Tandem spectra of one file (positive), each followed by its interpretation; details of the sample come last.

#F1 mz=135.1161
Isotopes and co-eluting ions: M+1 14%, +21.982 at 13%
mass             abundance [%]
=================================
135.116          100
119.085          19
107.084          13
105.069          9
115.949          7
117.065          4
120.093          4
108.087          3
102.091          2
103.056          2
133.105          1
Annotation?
Composition C10H15+; not identified further. Possibly formed in the source. Eluted at 7.0 min. CE 8.
Assigned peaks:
- m/z 135.116 C10H15+ precursor
- m/z 120.093 C9H12+•
- m/z 119.085 C9H11+
- m/z 105.069 C8H9+

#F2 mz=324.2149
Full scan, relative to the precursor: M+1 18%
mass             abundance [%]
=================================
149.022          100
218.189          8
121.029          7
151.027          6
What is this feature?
[M+NH4]+ of C18H26O4: Dipentyl phthalate, CCCCCOC(=O)c1ccccc1C(=O)OCCCCC, or an isomer much like it. Class: Benzene and substituted derivatives. Eluted at 7.6 min. CE 23.
Assigned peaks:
- m/z 218.189 C15H24N+
- m/z 149.022 C8H5O3+
Chance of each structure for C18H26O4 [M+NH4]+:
- Dipentyl phthalate, CCCCCOC(=O)c1ccccc1C(=O)OCCCCC, p=0.97
- not listed, p=0.03

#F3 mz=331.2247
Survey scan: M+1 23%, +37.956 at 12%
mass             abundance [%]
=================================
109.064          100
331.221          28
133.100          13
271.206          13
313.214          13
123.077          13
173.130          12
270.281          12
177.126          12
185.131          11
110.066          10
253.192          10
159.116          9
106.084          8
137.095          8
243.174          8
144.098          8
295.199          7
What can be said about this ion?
Composition C21H31O3+; not identified further. Eluted at 7.4 min. CE 24.
Assigned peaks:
- m/z 331.221 C21H31O3+ precursor
- m/z 313.214 C21H29O2+
- m/z 185.131 C14H17+
- m/z 177.126 C12H17O+
- m/z 159.116 C12H15+
- m/z 137.095 C9H13O+
- m/z 133.100 C10H13+
- m/z 109.064 C7H9O+
Chance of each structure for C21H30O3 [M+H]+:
- hydroxyprogesterone, CC(=O)C1(O)CCC2C3CCC4=CC(=O)CCC4(C)C3CCC21C, p=0.12
- 16alpha-hydroxyprogesterone, CC(=O)C1C(O)CC2C3CCC4=CC(=O)CCC4(C)C3CCC21C, p=0.09
- 17alpha-hydroxyprogesterone, CC(=O)C1(O)CCC2C3CC=C4CC(=O)CCC4(C)C3CCC21C, p=0.04
- COC(=O)C1CCC2C3CCC4=CC(=O)CCC4(C)C3CCC12C, p=0.04
- not listed, p=0.71

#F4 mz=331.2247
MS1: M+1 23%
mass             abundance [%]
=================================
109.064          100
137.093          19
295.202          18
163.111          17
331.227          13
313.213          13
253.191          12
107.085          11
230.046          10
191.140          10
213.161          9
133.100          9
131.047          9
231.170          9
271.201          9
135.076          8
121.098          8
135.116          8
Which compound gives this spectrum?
Composition C21H31O3+; not identified further. Eluted at 7.7 min. CE 24.
Assigned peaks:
- m/z 331.227 C21H31O3+ precursor
- m/z 313.213 C21H29O2+
- m/z 163.111 C11H15O+
- m/z 135.116 C10H15+
- m/z 133.100 C10H13+
- m/z 109.064 C7H9O+
- m/z 107.085 C8H11+
Chance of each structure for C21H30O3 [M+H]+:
- hydroxyprogesterone, CC(=O)C1(O)CCC2C3CCC4=CC(=O)CCC4(C)C3CCC21C, p=0.10
- 16alpha-hydroxyprogesterone, CC(=O)C1C(O)CC2C3CCC4=CC(=O)CCC4(C)C3CCC21C, p=0.06
- CC(=O)C1(O)CC(C)C2C3CCC4=CC(=O)CCC4C3CCC21C, p=0.05
- 17alpha-hydroxyprogesterone, CC(=O)C1(O)CCC2C3CC=C4CC(=O)CCC4(C)C3CCC21C, p=0.04
- not listed, p=0.75

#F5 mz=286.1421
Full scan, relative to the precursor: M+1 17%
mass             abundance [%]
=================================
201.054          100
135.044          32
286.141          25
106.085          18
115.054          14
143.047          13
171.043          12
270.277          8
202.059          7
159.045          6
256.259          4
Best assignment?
C17H19NO3, seen as [M+H]+; assigned to Piperine, O=C(C=CC=Cc1ccc2c(c1)OCO2)N1CCCCC1. Class: Benzodioxoles. Eluted at 7.0 min. CE 20.
Assigned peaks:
- m/z 286.141 C17H20NO3+ precursor
- m/z 201.054 C12H9O3+ (piece *C(=O)C=CC=Cc1ccc2c(c1)OCO2)
- m/z 171.043 C11H7O2+
- m/z 135.044 C8H7O2+
- m/z 115.054 C9H7+
- m/z 106.085 C4H12NO2+
Chance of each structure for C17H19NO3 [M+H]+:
- Piperine, O=C(C=CC=Cc1ccc2c(c1)OCO2)N1CCCCC1, p=0.91
- not listed, p=0.09

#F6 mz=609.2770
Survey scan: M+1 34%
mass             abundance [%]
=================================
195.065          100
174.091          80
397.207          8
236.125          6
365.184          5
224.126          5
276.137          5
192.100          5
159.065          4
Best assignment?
Level 2: Reserpine | C33H40N2O9 | [M+H]+ | COC(=O)C1C2CC3c4[nH]c5cc(OC)ccc5c4CCN3CC2CC(OC(=O)c2cc(OC)c(OC)c(OC)c2)C1OC. Eluted at 7.0 min. CE 46.
Assigned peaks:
- m/z 365.184 C22H25N2O3+
- m/z 276.137 C19H18NO+
- m/z 224.126 C12H18NO3+
- m/z 195.065 C10H11O4+ (piece *C(=O)c1cc(OC)c(OC)c(OC)c1)
- m/z 192.100 C11H14NO2+
- m/z 174.091 C11H12NO+
- m/z 159.065 C7H11O4+

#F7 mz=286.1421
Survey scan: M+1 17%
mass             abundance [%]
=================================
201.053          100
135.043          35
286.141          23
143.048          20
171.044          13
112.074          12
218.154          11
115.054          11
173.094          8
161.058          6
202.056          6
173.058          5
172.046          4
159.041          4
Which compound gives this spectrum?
C17H19NO3, seen as [M+H]+; assigned to Piperine, O=C(C=CC=Cc1ccc2c(c1)OCO2)N1CCCCC1. Class: Benzodioxoles. Eluted at 7.7 min. CE 20.
Assigned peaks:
- m/z 286.141 C17H20NO3+ precursor
- m/z 201.053 C12H9O3+ (piece *C(=O)C=CC=Cc1ccc2c(c1)OCO2)
- m/z 173.058 C11H9O2+ (piece *C=CC=Cc1ccc2c(c1)OCO2)
- m/z 171.044 C11H7O2+
- m/z 161.058 C10H9O2+
- m/z 143.048 C10H7O+
- m/z 135.043 C8H7O2+
- m/z 115.054 C9H7+
- m/z 112.074 C6H10NO+ (piece *C(=O)N1CCCCC1)
Chance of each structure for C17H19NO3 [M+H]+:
- Piperine, O=C(C=CC=Cc1ccc2c(c1)OCO2)N1CCCCC1, p=0.90
- not listed, p=0.10

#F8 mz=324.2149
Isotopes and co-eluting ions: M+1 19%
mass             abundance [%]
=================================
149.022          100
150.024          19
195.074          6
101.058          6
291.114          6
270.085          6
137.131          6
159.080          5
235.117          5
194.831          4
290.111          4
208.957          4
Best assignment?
Composition C18H30NO4+; not identified further. Class: Benzene and substituted derivatives. Eluted at 7.8 min. CE 23.
Assigned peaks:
- m/z 159.080 C11H11O+
- m/z 149.022 C8H5O3+
- m/z 137.131 C10H17+
- m/z 101.058 C5H9O2+

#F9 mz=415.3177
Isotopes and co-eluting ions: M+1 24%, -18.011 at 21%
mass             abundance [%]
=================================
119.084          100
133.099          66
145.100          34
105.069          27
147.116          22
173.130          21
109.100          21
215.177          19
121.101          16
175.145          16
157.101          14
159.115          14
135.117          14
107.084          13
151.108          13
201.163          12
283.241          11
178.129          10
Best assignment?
Composition C27H43O3+; not identified further. Eluted at 7.7 min. CE 31.
Assigned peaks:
- m/z 283.241 C21H31+
- m/z 215.177 C16H23+
- m/z 201.163 C15H21+
- m/z 157.101 C12H13+
- m/z 147.116 C11H15+
- m/z 145.100 C11H13+
- m/z 133.099 C10H13+
- m/z 121.101 C9H13+
- m/z 119.084 C9H11+
- m/z 109.100 C8H13+
- m/z 105.069 C8H9+

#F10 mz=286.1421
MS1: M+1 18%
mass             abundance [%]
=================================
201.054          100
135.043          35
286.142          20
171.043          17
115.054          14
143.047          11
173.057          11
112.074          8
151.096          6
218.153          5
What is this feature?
C17H19NO3, seen as [M+H]+. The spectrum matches Piperine, O=C(C=CC=Cc1ccc2c(c1)OCO2)N1CCCCC1 (MSI level 2). Compound class: Alkaloids and derivatives. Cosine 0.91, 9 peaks. Eluted at 7.9 min. CE 20.
Assigned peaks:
- m/z 286.142 C17H20NO3+ precursor
- m/z 201.054 C12H9O3+ (piece *C(=O)C=CC=Cc1ccc2c(c1)OCO2)
- m/z 171.043 C11H7O2+
- m/z 143.047 C10H7O+
- m/z 135.043 C8H7O2+
- m/z 115.054 C9H7+
- m/z 112.074 C6H10NO+ (piece *C(=O)N1CCCCC1)

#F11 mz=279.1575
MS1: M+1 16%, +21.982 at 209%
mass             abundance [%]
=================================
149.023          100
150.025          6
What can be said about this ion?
Composition C16H23O4+; not identified further. Class: Benzene and substituted derivatives. Eluted at 7.0 min. CE 20.
Assigned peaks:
- m/z 149.023 C8H5O3+
Chance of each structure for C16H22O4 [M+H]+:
- Dibutyl phthalate, CCCCOC(=O)c1ccccc1C(=O)OCCCC, p=0.30
- Diisobutyl phthalate, CC(C)COC(=O)c1ccccc1C(=O)OCC(C)C, p=0.06
- Octyl hydrogen phthalate, CCCCCCCCOC(=O)c1ccccc1C(=O)O, p=0.04
- not listed, p=0.60

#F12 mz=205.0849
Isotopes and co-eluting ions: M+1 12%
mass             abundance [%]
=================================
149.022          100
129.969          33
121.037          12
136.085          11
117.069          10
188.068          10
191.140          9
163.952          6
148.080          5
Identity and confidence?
Composition C12H13O3+; not identified further. Eluted at 7.6 min. CE 14.
Assigned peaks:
- m/z 149.022 C8H5O3+
- m/z 117.069 C9H9+

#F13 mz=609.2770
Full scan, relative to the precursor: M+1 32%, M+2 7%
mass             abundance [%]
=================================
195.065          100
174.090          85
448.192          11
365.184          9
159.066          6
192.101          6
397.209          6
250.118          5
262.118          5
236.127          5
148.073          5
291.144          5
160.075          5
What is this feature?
Tentative: Reserpine (C33H40N2O9, [M+H]+), COC(=O)C1C2CC3c4[nH]c5cc(OC)ccc5c4CCN3CC2CC(OC(=O)c2cc(OC)c(OC)c(OC)c2)C1OC, or a close isomer. Eluted at 8.2 min. CE 46.
Assigned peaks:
- m/z 397.209 C23H29N2O4+
- m/z 365.184 C22H25N2O3+
- m/z 236.127 C13H18NO3+
- m/z 195.065 C10H11O4+
- m/z 192.101 C11H14NO2+
- m/z 174.090 C11H12NO+
- m/z 160.075 C10H10NO+

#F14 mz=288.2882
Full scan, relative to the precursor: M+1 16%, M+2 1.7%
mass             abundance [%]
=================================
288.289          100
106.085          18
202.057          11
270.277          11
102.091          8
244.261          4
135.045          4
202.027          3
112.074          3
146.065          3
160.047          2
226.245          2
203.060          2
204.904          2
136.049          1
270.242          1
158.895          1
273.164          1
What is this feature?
Composition C17H38NO2+; not identified further. Eluted at 7.2 min. CE 20.6.
Assigned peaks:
- m/z 288.289 C17H38NO2+ precursor
- m/z 270.277 C17H36NO+
- m/z 244.261 C15H34NO+
- m/z 106.085 C4H12NO2+
- m/z 102.091 C5H12NO+
Chance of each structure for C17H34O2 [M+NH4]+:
- Methyl hexadecanoate, CCCCCCCCCCCCCCCC(=O)OC, p=0.30
- FA 17:0, CCCCCCCCCCCCCCCCC(=O)O, p=0.19
- not listed, p=0.51

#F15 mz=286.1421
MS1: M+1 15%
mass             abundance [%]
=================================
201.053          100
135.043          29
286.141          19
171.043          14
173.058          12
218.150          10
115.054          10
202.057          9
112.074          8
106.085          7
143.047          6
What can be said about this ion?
Composition C17H20NO3+; not identified further. Class: Benzodioxoles. Eluted at 7.5 min. CE 20.
Assigned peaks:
- m/z 286.141 C17H20NO3+ precursor
- m/z 201.053 C12H9O3+
- m/z 171.043 C11H7O2+
- m/z 135.043 C8H7O2+
- m/z 115.054 C9H7+
- m/z 106.085 C4H12NO2+

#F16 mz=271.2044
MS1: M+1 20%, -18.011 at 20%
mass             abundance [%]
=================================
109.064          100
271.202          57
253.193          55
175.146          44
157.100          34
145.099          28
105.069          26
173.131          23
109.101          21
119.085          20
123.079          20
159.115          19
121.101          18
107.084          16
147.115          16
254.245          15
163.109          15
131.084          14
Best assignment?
Composition C19H27O+; not identified further. Eluted at 8.0 min. CE 19.
Assigned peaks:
- m/z 271.202 C19H27O+ precursor
- m/z 253.193 C19H25+
- m/z 175.146 C13H19+
- m/z 173.131 C13H17+
- m/z 159.115 C12H15+
- m/z 157.100 C12H13+
- m/z 147.115 C11H15+
- m/z 131.084 C10H11+
- m/z 123.079 C8H11O+
- m/z 121.101 C9H13+
- m/z 119.085 C9H11+
- m/z 109.101 C8H13+
- m/z 109.064 C7H9O+
- m/z 107.084 C8H11+
- m/z 105.069 C8H9+
Chance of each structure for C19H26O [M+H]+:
- Androstadienoned, CC12C=CCC1C1CCC3=CC(=O)CCC3(C)C1CC2, p=0.08
- CC12CCC(=O)C=C1CCC1C2CCC23CC2CCC13, p=0.05
- CC1CC=C2C1CCC1C2CCC2=CC(=O)CCC21C, p=0.05
- not listed, p=0.82

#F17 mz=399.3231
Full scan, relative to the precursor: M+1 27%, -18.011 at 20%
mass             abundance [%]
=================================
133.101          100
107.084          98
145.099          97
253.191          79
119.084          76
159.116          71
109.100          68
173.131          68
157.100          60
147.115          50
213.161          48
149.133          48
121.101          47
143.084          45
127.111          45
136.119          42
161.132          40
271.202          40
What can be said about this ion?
Composition C27H43O2+; not identified further. Eluted at 8.2 min. CE 29.
Assigned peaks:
- m/z 173.131 C13H17+
- m/z 161.132 C12H17+
- m/z 159.116 C12H15+
- m/z 157.100 C12H13+
- m/z 147.115 C11H15+
- m/z 143.084 C11H11+
- m/z 133.101 C10H13+
- m/z 127.111 C8H15O+
- m/z 121.101 C9H13+
- m/z 119.084 C9H11+
- m/z 109.100 C8H13+
- m/z 107.084 C8H11+

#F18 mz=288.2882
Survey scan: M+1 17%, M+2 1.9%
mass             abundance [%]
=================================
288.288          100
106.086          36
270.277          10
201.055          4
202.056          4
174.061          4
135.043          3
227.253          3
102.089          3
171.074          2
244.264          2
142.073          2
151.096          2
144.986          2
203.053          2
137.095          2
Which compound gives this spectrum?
Composition C17H38NO2+; not identified further. Eluted at 7.1 min. CE 20.6.
Assigned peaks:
- m/z 288.288 C17H38NO2+ precursor
- m/z 270.277 C17H36NO+
- m/z 106.086 C4H12NO2+
Chance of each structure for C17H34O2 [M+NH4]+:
- Methyl hexadecanoate, CCCCCCCCCCCCCCCC(=O)OC, p=0.26
- FA 17:0, CCCCCCCCCCCCCCCCC(=O)O, p=0.17
- not listed, p=0.57

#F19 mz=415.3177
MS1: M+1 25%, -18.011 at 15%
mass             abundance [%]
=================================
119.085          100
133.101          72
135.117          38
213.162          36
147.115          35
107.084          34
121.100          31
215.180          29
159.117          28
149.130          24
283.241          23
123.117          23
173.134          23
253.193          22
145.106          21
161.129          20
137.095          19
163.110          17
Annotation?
Composition C27H43O3+; not identified further. Eluted at 7.4 min. CE 31.
Assigned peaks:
- m/z 283.241 C21H31+
- m/z 253.193 C19H25+
- m/z 213.162 C16H21+
- m/z 163.110 C11H15O+
- m/z 147.115 C11H15+
- m/z 137.095 C9H13O+
- m/z 133.101 C10H13+
- m/z 123.117 C9H15+
- m/z 121.100 C9H13+
- m/z 119.085 C9H11+
- m/z 107.084 C8H11+

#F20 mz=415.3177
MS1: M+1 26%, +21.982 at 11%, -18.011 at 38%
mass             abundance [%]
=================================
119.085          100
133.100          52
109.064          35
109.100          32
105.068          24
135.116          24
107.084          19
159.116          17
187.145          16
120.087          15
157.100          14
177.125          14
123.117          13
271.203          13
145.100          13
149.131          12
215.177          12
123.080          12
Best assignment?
Ion C27H43O3+, likely [M+H]+ of C27H42O3; structure open. Eluted at 7.9 min. CE 31.
Assigned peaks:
- m/z 271.203 C19H27O+
- m/z 159.116 C12H15+
- m/z 157.100 C12H13+
- m/z 149.131 C11H17+
- m/z 145.100 C11H13+
- m/z 135.116 C10H15+
- m/z 133.100 C10H13+
- m/z 123.117 C9H15+
- m/z 123.080 C8H11O+
- m/z 119.085 C9H11+
- m/z 109.100 C8H13+
- m/z 109.064 C7H9O+
- m/z 107.084 C8H11+
- m/z 105.068 C8H9+

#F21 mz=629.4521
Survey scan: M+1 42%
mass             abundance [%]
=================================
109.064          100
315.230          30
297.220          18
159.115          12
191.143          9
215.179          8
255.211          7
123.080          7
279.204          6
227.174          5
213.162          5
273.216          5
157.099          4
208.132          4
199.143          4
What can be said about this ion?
Composition C42H61O4+; not identified further. Class: Steroids and steroid derivatives. Eluted at 6.9 min. CE 48.
Assigned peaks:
- m/z 315.230 C21H31O2+
- m/z 297.220 C21H29O+
- m/z 215.179 C16H23+
- m/z 213.162 C16H21+
- m/z 159.115 C12H15+
- m/z 157.099 C12H13+
- m/z 123.080 C8H11O+
- m/z 109.064 C7H9O+
Chance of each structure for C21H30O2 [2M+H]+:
- progesterone, CC(=O)C1CCC2C3CCC4=CC(=O)CCC4(C)C3CCC12C, p=0.30
- CC(=O)C1CCC2C1CCC1(C)C2CCC2=CC(=O)CCC21C, p=0.10
- CC1OC12CCC1C3CCC4=CC(=O)CCC4(C)C3CCC12C, p=0.06
- C=C1CCC(O)CC1=CC=C1CCCC2(C)C(C(C)=O)CCC12, p=0.06
- CC(=O)C1CCC2C3CCC4=CCC(=O)CC4(C)C3CCC12C, p=0.04
- not listed, p=0.44

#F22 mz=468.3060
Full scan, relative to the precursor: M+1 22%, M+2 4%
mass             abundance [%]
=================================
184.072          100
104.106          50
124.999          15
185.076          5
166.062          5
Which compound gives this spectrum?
lysophosphatidylcholine; LPC 14:0; C22H46NO7P; [M+H]+. Eluted at 8.1 min. CE 35.
Assigned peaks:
- m/z 184.072 C5H15NO4P+
- m/z 166.062 C5H13NO3P+
- m/z 124.999 C2H6O4P+
- m/z 104.106 C5H14NO+

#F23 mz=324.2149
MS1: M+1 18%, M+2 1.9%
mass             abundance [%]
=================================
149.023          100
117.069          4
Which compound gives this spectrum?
Composition C18H30NO4+; not identified further. Class: Benzene and substituted derivatives. Eluted at 7.3 min. CE 23.
Assigned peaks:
- m/z 149.023 C8H5O3+
- m/z 117.069 C9H9+

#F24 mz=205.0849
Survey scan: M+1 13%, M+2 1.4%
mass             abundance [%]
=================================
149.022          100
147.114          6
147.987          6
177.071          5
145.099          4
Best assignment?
Composition C12H13O3+; not identified further. Possibly formed in the source. Eluted at 7.1 min. CE 14.
Assigned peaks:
- m/z 149.022 C8H5O3+

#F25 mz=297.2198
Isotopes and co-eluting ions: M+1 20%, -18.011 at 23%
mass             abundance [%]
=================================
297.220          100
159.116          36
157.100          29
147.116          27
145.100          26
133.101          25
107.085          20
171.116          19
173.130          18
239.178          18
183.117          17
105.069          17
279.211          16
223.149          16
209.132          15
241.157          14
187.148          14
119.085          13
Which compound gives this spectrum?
Composition C21H29O+; not identified further. Eluted at 7.0 min. CE 21.
Assigned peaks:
- m/z 297.220 C21H29O+ precursor
- m/z 241.157 C17H21O+
- m/z 239.178 C18H23+
- m/z 209.132 C16H17+
- m/z 171.116 C13H15+
- m/z 159.116 C12H15+
- m/z 157.100 C12H13+
- m/z 147.116 C11H15+
- m/z 145.100 C11H13+
- m/z 133.101 C10H13+
- m/z 119.085 C9H11+
- m/z 107.085 C8H11+
- m/z 105.069 C8H9+

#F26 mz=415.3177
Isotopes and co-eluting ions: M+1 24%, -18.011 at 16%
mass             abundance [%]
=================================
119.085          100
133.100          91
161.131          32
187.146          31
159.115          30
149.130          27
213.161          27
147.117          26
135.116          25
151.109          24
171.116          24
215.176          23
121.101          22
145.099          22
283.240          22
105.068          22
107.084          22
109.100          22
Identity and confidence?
Composition C27H43O3+; not identified further. Eluted at 7.5 min. CE 31.
Assigned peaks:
- m/z 283.240 C21H31+
- m/z 171.116 C13H15+
- m/z 161.131 C12H17+
- m/z 159.115 C12H15+
- m/z 147.117 C11H15+
- m/z 145.099 C11H13+
- m/z 135.116 C10H15+
- m/z 133.100 C10H13+
- m/z 121.101 C9H13+
- m/z 119.085 C9H11+
- m/z 109.100 C8H13+
- m/z 107.084 C8H11+

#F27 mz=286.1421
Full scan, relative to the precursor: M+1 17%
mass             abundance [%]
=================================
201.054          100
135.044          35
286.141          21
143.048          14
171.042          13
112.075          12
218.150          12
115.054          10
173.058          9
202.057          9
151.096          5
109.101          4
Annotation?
C17H19NO3, seen as [M+H]+; assigned to Piperine, O=C(C=CC=Cc1ccc2c(c1)OCO2)N1CCCCC1. Class: Benzodioxoles. Eluted at 8.1 min. CE 20.
Assigned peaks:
- m/z 286.141 C17H20NO3+ precursor
- m/z 201.054 C12H9O3+ (piece *C(=O)C=CC=Cc1ccc2c(c1)OCO2)
- m/z 173.058 C11H9O2+ (piece *C=CC=Cc1ccc2c(c1)OCO2)
- m/z 171.042 C11H7O2+
- m/z 143.048 C10H7O+
- m/z 135.044 C8H7O2+
- m/z 115.054 C9H7+
- m/z 112.075 C6H10NO+ (piece *C(=O)N1CCCCC1)
- m/z 109.101 C8H13+
Chance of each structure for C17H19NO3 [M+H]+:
- Piperine, O=C(C=CC=Cc1ccc2c(c1)OCO2)N1CCCCC1, p=0.91
- not listed, p=0.09

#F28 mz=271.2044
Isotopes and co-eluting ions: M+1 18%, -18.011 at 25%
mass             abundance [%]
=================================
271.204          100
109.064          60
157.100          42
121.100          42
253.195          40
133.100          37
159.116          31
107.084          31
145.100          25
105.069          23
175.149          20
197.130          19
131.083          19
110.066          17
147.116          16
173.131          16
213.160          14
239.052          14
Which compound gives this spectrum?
Composition C19H27O+; not identified further. Possibly formed in the source. Eluted at 8.2 min. CE 19.
Assigned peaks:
- m/z 271.204 C19H27O+ precursor
- m/z 173.131 C13H17+
- m/z 159.116 C12H15+
- m/z 157.100 C12H13+
- m/z 147.116 C11H15+
- m/z 145.100 C11H13+
- m/z 133.100 C10H13+
- m/z 121.100 C9H13+
- m/z 109.064 C7H9O+
- m/z 107.084 C8H11+
- m/z 105.069 C8H9+

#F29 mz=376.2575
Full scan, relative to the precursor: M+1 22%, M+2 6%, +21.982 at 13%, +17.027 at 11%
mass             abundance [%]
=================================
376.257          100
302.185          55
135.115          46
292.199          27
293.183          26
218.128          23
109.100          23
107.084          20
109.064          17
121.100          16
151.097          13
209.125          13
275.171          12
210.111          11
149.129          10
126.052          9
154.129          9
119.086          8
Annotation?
Tentative composition C21H34N3O3+. Eluted at 7.2 min. CE 28.
Assigned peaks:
- m/z 376.257 C21H34N3O3+ precursor
- m/z 302.185 C17H24N3O2+
- m/z 293.183 C16H25N2O3+
- m/z 292.199 C16H26N3O2+
- m/z 218.128 C12H16N3O+
- m/z 210.111 C11H16NO3+
- m/z 135.115 C10H15+
- m/z 121.100 C9H13+
- m/z 119.086 C9H11+
- m/z 109.100 C8H13+
- m/z 109.064 C7H9O+
- m/z 107.084 C8H11+

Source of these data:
Species: Homo sapiens
Acquired on: Agilent 6550 QTOF
Run details: method: RPLC positive mode; material: follicular fluid; fertility status: Control; sample source: Follicular fluid
Project: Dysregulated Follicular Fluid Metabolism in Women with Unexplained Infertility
